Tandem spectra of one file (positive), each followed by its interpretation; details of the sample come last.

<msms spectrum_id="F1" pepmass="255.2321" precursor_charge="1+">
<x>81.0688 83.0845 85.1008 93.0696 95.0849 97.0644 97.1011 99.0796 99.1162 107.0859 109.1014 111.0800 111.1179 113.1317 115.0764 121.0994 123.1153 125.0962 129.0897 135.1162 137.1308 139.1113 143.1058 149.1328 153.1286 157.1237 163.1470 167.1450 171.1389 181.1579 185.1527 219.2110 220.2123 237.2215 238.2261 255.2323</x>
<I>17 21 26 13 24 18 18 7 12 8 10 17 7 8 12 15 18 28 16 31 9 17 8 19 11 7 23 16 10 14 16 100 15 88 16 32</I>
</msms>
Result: Ion formula C16H31O2+; adduct and structure open. Eluted at 9.3 min.
Assigned peaks: 81.0688 = C6H9+ | 83.0845 = C6H11+ | 85.1008 = C6H13+ | 93.0696 = C7H9+ | 95.0849 = C7H11+ | 97.0644 = C6H9O+ | 97.1011 = C7H13+ | 99.0796 = C6H11O+ | 99.1162 = C7H15+ | 107.0859 = C8H11+ | 109.1014 = C8H13+ | 111.0800 = C7H11O+ | 113.1317 = C8H17+ | 125.0962 = C8H13O+ | 135.1162 = C10H15+ | 139.1113 = C9H15O+ | 143.1058 = C8H15O2+ | 181.1579 = C12H21O+ | 185.1527 = C11H21O2+ | 219.2110 = C16H27+ | 237.2215 = C16H29O+ | 255.2323 = C16H31O2+ (precursor)

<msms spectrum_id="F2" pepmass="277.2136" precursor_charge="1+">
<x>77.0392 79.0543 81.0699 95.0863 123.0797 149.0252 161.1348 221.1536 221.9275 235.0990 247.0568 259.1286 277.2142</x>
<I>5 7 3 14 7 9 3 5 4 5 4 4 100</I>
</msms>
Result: Ion formula C16H30NaO2+; adduct and structure open. This ion alone may not settle the call. Eluted at 9.3 min.
Assigned peaks: 77.0392 = C6H5+ | 79.0543 = C6H7+ | 81.0699 = C6H9+ | 95.0863 = C7H11+ | 123.0797 = C8H11O+ | 277.2142 = C16H30NaO2+ (precursor)

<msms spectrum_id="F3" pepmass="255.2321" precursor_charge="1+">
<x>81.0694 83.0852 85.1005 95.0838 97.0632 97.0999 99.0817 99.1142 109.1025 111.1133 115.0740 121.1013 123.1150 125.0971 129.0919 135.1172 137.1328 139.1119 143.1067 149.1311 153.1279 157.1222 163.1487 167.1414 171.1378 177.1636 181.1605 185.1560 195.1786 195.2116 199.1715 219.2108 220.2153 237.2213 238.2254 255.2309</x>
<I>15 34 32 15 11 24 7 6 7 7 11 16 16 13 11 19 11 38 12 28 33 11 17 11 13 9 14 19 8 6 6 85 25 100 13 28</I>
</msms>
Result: Ion formula C16H31O2+; adduct and structure open. Eluted at 9.3 min.
Assigned peaks: 81.0694 = C6H9+ | 83.0852 = C6H11+ | 85.1005 = C6H13+ | 121.1013 = C9H13+ | 135.1172 = C10H15+ | 137.1328 = C10H17+ | 139.1119 = C9H15O+ | 143.1067 = C8H15O2+ | 153.1279 = C10H17O+ | 157.1222 = C9H17O2+ | 171.1378 = C10H19O2+ | 177.1636 = C13H21+ | 219.2108 = C16H27+ | 237.2213 = C16H29O+ | 255.2309 = C16H31O2+ (precursor)

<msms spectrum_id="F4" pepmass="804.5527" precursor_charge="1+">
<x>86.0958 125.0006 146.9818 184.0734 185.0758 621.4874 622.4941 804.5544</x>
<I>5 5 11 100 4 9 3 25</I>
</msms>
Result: [M+H]+ of PC 38:7, C46H78NO8P. Eluted at 9.4 min.
Assigned peaks: 86.0958 = C5H12N+ | 125.0006 = C2H6O4P+ | 184.0734 = C5H15NO4P+ | 621.4874 = C41H65O4+

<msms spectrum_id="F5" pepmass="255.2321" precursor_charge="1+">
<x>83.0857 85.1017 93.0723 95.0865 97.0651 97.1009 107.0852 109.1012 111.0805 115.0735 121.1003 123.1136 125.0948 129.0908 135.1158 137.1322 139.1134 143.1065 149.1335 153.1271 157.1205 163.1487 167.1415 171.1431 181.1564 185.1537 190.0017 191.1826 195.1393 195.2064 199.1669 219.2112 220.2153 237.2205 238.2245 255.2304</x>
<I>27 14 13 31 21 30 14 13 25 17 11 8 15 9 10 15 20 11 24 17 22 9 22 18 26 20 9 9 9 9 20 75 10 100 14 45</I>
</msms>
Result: Ion formula C16H31O2+; adduct and structure open. Eluted at 9.3 min.
Assigned peaks: 83.0857 = C6H11+ | 85.1017 = C6H13+ | 97.0651 = C6H9O+ | 97.1009 = C7H13+ | 107.0852 = C8H11+ | 109.1012 = C8H13+ | 111.0805 = C7H11O+ | 121.1003 = C9H13+ | 129.0908 = C7H13O2+ | 135.1158 = C10H15+ | 137.1322 = C10H17+ | 143.1065 = C8H15O2+ | 153.1271 = C10H17O+ | 185.1537 = C11H21O2+ | 219.2112 = C16H27+ | 237.2205 = C16H29O+ | 255.2304 = C16H31O2+ (precursor)

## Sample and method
Species: Homo sapiens
Instrument: maXis 4G
Preparation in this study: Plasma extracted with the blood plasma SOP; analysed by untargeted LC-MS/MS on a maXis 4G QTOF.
Material: blood plasma
Clinical group: liver cirrhosis
Data set: Nobel twin study blood plasma
